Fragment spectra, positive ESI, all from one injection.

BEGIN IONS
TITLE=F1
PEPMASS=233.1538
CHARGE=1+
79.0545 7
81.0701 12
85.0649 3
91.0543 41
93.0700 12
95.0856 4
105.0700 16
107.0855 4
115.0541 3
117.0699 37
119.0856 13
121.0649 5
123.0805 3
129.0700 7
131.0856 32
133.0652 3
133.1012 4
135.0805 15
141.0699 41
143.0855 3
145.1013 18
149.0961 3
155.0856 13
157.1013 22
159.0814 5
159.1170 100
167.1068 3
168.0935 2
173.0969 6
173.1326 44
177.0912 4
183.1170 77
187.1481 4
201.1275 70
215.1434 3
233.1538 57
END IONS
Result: Ion formula C15H21O2+; adduct and structure open. It comes off at 10.1 min.

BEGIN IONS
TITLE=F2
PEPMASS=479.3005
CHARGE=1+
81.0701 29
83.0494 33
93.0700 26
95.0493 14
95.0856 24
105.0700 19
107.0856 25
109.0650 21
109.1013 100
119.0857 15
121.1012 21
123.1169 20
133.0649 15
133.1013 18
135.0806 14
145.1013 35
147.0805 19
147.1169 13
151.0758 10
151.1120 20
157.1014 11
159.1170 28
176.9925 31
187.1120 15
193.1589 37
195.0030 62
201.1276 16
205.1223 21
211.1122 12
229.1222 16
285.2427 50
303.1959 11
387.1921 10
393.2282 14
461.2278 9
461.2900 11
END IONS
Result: Ion formula C27H43O7+; adduct and structure open. It comes off at 10.2 min.

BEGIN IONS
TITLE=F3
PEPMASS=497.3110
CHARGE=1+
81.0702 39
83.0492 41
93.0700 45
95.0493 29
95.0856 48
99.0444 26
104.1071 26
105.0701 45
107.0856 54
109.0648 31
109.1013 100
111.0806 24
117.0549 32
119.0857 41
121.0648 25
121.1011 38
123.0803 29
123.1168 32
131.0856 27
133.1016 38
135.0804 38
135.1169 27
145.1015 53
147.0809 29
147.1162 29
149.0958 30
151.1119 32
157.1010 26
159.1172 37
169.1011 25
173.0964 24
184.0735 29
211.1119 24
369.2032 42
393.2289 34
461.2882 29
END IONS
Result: Ion formula C27H45O8+; adduct and structure open. It comes off at 10.2 min.

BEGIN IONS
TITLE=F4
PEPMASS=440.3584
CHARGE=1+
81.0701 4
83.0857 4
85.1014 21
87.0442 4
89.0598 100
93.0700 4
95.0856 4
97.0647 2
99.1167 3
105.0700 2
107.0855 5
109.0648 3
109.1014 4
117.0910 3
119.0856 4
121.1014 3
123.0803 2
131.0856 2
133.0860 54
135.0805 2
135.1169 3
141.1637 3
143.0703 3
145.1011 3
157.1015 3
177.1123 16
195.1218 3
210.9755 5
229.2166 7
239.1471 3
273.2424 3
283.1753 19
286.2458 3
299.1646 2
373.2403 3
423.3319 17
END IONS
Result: C22H50NO7+; most likely C22H46O7 as [M+NH4]+. No structure assigned. Likely class: Organooxygen compounds. It comes off at 10.2 min.
Possible structures for C22H46O7 [M+NH4]+ (probability): CCCCCCCCCCOCCOCCOCCOCCOCCOCCO, p=0.44; CC(C)CCCCCCCOCCOCCOCCOCCOCCOCCO, p=0.05; not listed, p=0.51

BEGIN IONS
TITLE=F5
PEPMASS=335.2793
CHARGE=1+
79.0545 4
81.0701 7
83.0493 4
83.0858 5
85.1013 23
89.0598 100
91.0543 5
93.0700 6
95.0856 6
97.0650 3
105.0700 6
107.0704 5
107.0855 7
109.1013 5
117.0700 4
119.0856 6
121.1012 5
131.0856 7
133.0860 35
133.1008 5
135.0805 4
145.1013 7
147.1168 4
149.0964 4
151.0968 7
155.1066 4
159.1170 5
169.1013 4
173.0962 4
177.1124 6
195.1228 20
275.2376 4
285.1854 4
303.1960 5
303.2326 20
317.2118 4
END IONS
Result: C18H39O5+; most likely C18H38O5 as [M+H]+. No structure assigned. Likely class: Organooxygen compounds. It comes off at 10.2 min.
Possible structures for C18H38O5 [M+H]+ (probability): 2-[2-[2-(2-decoxyethoxy)ethoxy]ethoxy]ethanol, CCCCCCCCCCOCCOCCOCCOCCO, p=0.18; not listed, p=0.82

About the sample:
Source given for the study: Ocean Environmental Samples
Acquired on: Q Exactive
Sample metadata: method: Q Exactive
Data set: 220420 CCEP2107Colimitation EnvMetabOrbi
